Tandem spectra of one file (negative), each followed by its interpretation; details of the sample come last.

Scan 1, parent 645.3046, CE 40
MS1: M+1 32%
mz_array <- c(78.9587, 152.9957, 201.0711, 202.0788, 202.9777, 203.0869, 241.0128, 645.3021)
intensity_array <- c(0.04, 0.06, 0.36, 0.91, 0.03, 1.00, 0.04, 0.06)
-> Formula C31H51O12P ([M-H]-), rings plus double bonds: 7. No structure assigned. Retention time: 73 s.
Assigned peaks: 78.9587 O3P- | 152.9957 C3H6O5P- | 645.3021 precursor

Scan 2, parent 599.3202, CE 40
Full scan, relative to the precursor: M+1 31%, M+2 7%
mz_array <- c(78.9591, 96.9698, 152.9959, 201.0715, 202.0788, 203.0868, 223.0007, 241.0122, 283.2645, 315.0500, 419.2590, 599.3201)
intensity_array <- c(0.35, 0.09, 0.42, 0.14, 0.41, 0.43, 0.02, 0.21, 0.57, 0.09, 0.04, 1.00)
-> Lipid: LPI 18:0 (C27H53O12P, [M-H]-). The spectrum gives chain length, not branching or attachment site. Retention time: 74 s.
Assigned peaks: 78.9591 O3P- | 96.9698 H2O4P- | 152.9959 C3H6O5P- | 241.0122 C6H10O8P- | 283.2645 C18H35O2- | 599.3201 precursor

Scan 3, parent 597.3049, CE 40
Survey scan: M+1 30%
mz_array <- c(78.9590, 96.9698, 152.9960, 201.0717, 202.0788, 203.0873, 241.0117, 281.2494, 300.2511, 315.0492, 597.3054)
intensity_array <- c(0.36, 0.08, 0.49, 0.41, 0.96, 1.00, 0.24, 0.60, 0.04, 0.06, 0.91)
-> [M-H]- of LPI 18:1, C27H51O12P (rule-based lipid annotation). Retention time: 76 s.
Assigned peaks: 78.9590 O3P- | 96.9698 H2O4P- | 152.9960 C3H6O5P- | 241.0117 C6H10O8P- | 281.2494 C18H33O2- | 315.0492 C9H16O10P- | 597.3054 precursor

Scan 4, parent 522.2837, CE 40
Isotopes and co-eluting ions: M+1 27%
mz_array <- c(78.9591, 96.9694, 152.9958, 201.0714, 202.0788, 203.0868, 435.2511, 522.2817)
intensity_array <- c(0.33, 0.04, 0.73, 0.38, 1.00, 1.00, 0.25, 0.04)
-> Lipid LPS 18:1 (C24H46NO9P, [M-H]-); chains and positions are not fixed. Estimated probability 0.93. Retention time: 77 s.
Assigned peaks: 78.9591 O3P- | 152.9958 C3H6O5P- | 435.2511 C21H40O7P- (C3H5NO2 lost) | 522.2817 precursor

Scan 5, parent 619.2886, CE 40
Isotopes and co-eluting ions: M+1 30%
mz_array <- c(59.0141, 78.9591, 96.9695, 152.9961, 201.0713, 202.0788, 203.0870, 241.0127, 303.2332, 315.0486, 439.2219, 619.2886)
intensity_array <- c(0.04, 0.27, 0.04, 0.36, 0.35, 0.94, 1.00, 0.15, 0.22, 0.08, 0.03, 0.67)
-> Level 3: LPI 20:4 | C29H49O12P | [M-H]-. Retention time: 77 s.
Assigned peaks: 78.9591 O3P- | 96.9695 H2O4P- | 152.9961 C3H6O5P- | 241.0127 C6H10O8P- | 303.2332 C20H31O2- | 315.0486 C9H16O10P- | 619.2886 precursor

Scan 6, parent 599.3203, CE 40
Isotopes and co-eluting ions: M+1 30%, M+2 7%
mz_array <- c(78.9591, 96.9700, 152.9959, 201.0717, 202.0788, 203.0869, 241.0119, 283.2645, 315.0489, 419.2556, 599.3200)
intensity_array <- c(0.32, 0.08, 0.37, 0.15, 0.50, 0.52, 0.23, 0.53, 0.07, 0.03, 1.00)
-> LPI 18:0, C27H53O12P, [M-H]-; lysophosphatidylinositol by its class-specific fragments. Retention time: 85 s.
Assigned peaks: 78.9591 O3P- | 96.9700 H2O4P- | 152.9959 C3H6O5P- | 241.0119 C6H10O8P- | 283.2645 C18H35O2- | 315.0489 C9H16O10P- | 599.3200 precursor

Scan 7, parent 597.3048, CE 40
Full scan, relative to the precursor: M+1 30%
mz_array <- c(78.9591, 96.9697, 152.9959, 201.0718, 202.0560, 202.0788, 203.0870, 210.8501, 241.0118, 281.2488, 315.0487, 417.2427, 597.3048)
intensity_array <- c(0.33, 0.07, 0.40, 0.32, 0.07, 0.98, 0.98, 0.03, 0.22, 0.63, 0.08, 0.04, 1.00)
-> Fragments are those of a lysophosphatidylinositol. Mass fits LPI 18:1, C27H51O12P, as [M-H]-. Retention time: 86 s.
Assigned peaks: 78.9591 O3P- | 96.9697 H2O4P- | 152.9959 C3H6O5P- | 241.0118 C6H10O8P- | 281.2488 C18H33O2- | 315.0487 C9H16O10P- | 417.2427 C21H38O6P- (C6H12O6 lost) | 597.3048 precursor

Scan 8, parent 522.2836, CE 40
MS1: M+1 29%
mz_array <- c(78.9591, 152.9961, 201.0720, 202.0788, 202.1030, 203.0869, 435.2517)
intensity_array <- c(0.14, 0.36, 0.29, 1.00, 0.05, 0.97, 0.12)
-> Lipid LPS 18:1 (C24H46NO9P, [M-H]-); chains and positions are not fixed. Estimated probability 0.93. Retention time: 87 s.
Assigned peaks: 78.9591 O3P- | 152.9961 C3H6O5P- | 435.2517 C21H40O7P- (C3H5NO2 lost)

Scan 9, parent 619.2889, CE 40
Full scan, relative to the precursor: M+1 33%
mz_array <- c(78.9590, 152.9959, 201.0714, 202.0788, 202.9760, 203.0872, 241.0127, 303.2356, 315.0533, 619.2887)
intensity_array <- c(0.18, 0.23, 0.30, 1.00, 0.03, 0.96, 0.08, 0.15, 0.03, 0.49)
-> Lipid LPI 20:4 (C29H49O12P, [M-H]-); chains and positions are not fixed. Estimated probability 0.93. Retention time: 88 s.
Assigned peaks: 78.9590 O3P- | 152.9959 C3H6O5P- | 241.0127 C6H10O8P- | 619.2887 precursor

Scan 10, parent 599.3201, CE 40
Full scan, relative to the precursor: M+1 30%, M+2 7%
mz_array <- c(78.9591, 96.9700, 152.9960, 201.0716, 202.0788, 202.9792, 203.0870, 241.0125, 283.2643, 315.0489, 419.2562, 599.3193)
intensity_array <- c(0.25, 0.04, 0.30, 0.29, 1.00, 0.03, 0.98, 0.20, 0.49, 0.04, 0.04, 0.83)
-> Fragments are those of a lysophosphatidylinositol. Mass fits LPI 18:0, C27H53O12P, as [M-H]-. Retention time: 91 s.
Assigned peaks: 78.9591 O3P- | 152.9960 C3H6O5P- | 241.0125 C6H10O8P- | 283.2643 C18H35O2- | 315.0489 C9H16O10P- | 599.3193 precursor

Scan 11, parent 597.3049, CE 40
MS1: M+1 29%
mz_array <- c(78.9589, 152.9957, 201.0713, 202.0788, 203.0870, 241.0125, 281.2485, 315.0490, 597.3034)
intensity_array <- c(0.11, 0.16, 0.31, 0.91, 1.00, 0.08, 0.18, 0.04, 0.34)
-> Fragments are those of a lysophosphatidylinositol. Mass fits LPI 18:1, C27H51O12P, as [M-H]-. Retention time: 92 s.
Assigned peaks: 78.9589 O3P- | 152.9957 C3H6O5P- | 241.0125 C6H10O8P- | 281.2485 C18H33O2- | 597.3034 precursor

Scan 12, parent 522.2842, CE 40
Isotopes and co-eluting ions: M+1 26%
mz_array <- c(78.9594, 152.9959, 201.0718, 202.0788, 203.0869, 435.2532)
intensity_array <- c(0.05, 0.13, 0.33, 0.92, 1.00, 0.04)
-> Lipid LPS 18:1 (C24H46NO9P, [M-H]-); chains and positions are not fixed. Estimated probability 0.92. Retention time: 92 s.
Assigned peaks: 78.9594 O3P- | 152.9959 C3H6O5P-

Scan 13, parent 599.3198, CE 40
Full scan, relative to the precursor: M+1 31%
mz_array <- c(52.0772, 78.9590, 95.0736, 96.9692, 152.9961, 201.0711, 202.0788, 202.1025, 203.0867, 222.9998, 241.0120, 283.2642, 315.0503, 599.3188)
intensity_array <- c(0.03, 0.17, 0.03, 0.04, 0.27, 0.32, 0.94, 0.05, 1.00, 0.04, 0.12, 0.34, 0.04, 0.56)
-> Lipid: LPI 18:0 (C27H53O12P, [M-H]-). Retention time: 96 s.
Assigned peaks: 78.9590 O3P- | 96.9692 H2O4P- | 152.9961 C3H6O5P- | 241.0120 C6H10O8P- | 283.2642 C18H35O2- | 599.3188 precursor

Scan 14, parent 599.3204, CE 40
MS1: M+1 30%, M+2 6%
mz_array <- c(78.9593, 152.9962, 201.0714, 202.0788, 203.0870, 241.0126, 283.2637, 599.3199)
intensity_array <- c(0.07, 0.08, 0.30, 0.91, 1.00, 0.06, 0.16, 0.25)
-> Level 3: LPI 18:0 | C27H53O12P | [M-H]-. Retention time: 101 s.
Assigned peaks: 78.9593 O3P- | 152.9962 C3H6O5P- | 241.0126 C6H10O8P- | 283.2637 C18H35O2- | 599.3199 precursor

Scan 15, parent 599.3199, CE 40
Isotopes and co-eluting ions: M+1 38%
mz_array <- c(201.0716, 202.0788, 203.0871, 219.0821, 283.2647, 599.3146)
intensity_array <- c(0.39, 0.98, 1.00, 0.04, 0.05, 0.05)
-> Ion C27H52O12P-; neutral C27H53O12P, RDBE 2; structure open. Retention time: 112 s.
Assigned peaks: 283.2647 C18H35O2- | 599.3146 precursor

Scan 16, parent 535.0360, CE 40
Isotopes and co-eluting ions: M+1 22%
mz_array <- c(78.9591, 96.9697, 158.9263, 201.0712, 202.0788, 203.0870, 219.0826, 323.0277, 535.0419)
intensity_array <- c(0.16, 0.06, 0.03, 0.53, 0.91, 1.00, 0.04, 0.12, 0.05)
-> C14H21N2O16P2-; most likely C14H22N2O16P2 as [M-H]-. No structure assigned. Likely class: Pyrimidine nucleotides. Estimated probability 0.98. Retention time: 349 s.
Chance of each structure for C14H22N2O16P2 [M-H]-: UDP-xylose, O=c1nc(O)ccn1C1OC(COP(=O)(O)OP(=O)(O)OC2OCC(O)C(O)C2O)C(O)C1O, p=0.29 | O=c1ccn(C2OC(COP(=O)(O)OP(=O)(O)OC3OC(CO)C(O)C3O)C(O)C2O)c(=O)[nH]1, p=0.22 | Uridine 5'-(alpha-apio-furanosyl pyrophosphate), O=c1ccn(C2OC(COP(=O)(O)OP(=O)(O)OC3OCC(O)(CO)C3O)C(O)C2O)c(=O)[nH]1, p=0.06 | O=c1ccn(C2OC(COP(=O)(O)OP(=O)(O)OCC3OC(O)C(O)C3O)C(O)C2O)c(=O)[nH]1, p=0.05 | not listed, p=0.38
Assigned peaks: 78.9591 O3P- | 96.9697 H2O4P- | 323.0277 C13H9NO9-• | 535.0419 precursor

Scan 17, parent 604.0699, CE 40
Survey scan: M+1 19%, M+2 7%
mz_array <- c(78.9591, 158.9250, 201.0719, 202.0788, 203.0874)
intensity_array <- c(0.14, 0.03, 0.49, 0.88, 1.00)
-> C16H24N5O16P2-; most likely C16H25N5O16P2 as [M-H]-. No structure assigned. Likely class: Purine nucleotides. Estimated probability 0.98. Retention time: 384 s.
Chance of each structure for C16H25N5O16P2 [M-H]-: Guanosine diphosphate mannose, Nc1nc2c(ncn2C2OC(COP(=O)(O)OP(=O)(O)OC3OC(CO)C(O)C(O)C3O)C(O)C2O)c(=O)[nH]1, p=0.30 | Nc1nc2c(ncn2C2OC(COP(=O)(OC(CO)C(O)C(O)C(O)C=O)OP(=O)(O)O)C(O)C2O)c(=O)[nH]1, p=0.06 | N=c1nc(O)c2ncn(C3OC(COP(=O)(O)OP(=O)(O)OC4(CO)OCC(O)C(O)C4O)C(O)C3O)c2[nH]1, p=0.05 | Nc1nc2c(ncn2C2OC(COP(=O)(O)OP(=O)(O)OCC3OC(O)C(O)C(O)C3O)C(O)C2O)c(=O)[nH]1, p=0.04 | Nc1nc2c(ncn2C2OC(COP(=O)(O)OP(=O)(O)OCC3(O)OC(CO)C(O)C3O)C(O)C2O)c(=O)[nH]1, p=0.03 | not listed, p=0.52
Assigned peaks: 78.9591 O3P-

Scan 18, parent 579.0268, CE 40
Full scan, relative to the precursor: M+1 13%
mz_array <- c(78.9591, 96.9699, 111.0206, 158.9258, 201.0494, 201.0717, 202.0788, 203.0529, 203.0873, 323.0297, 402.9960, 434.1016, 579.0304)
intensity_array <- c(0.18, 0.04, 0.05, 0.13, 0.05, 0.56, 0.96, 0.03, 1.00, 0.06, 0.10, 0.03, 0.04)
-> C15H21N2O18P2-; most likely C15H22N2O18P2 as [M-H]-. No structure assigned. Likely class: Pyrimidine nucleotides. Estimated probability 1.00. Retention time: 401 s.
Chance of each structure for C15H22N2O18P2 [M-H]-: Uridine 5'-diphosphoglucuronic acid, O=C(O)C1OC(OP(=O)(O)OP(=O)(O)OCC2OC(n3ccc(=O)[nH]c3=O)C(O)C2O)C(O)C(O)C1O, p=0.30 | O=CC(O)C(O)C(O)C(OP(=O)(OCC1OC(n2ccc(=O)[nH]c2=O)C(O)C1O)OP(=O)(O)O)C(=O)O, p=0.07 | O=CC(O)C(O)C(O)C(O)C(=O)OP(=O)(OCC1OC(n2ccc(=O)[nH]c2=O)C(O)C1O)OP(=O)(O)O, p=0.07 | O=CC(OP(=O)(OCC1OC(n2ccc(=O)[nH]c2=O)C(O)C1O)OP(=O)(O)O)C(O)C(O)C(O)C(=O)O, p=0.06 | O=C(OP(=O)(OCC1OC(n2ccc(=O)[nH]c2=O)C(O)C1O)OP(=O)(O)O)C1OC(O)C(O)C(O)C1O, p=0.05 | not listed, p=0.45
Assigned peaks: 78.9591 O3P- | 111.0206 C4H3N2O2- | 402.9960 C9H13N2O12P2- (C6H8O6 lost) | 579.0304 precursor

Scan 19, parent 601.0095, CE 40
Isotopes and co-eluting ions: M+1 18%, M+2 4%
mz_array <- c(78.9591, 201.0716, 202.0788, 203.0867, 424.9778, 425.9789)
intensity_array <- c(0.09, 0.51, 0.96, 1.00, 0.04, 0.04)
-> C15H20N2NaO18P2-; most likely C15H22N2O18P2 as [M+Na-2H]-. No structure assigned. Another ion of the same compound would help confirm this. Estimated probability 0.93. Retention time: 404 s.
Assigned peaks: 78.9591 O3P- | 424.9778 C9H12N2NaO12P2- (C6H8O6 lost)

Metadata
MS platform: Thermo Orbitrap Exploris 120
Preparation in this study: Cells extracted with cold 80% methanol, sonicated, dried under nitrogen and reconstituted. HILIC ( Atlantis Premier BEH Z-HILIC) on Orbitrap Exploris 120, negative ESI, m/z 70-1050, MS2 HCD.
Run type: pooled QC
Run details: chromatography: HILIC; Atlantis Premier BEH Z-HILIC Column (2.1 × 100 mm, 1.7 μm); material: Colon
Study: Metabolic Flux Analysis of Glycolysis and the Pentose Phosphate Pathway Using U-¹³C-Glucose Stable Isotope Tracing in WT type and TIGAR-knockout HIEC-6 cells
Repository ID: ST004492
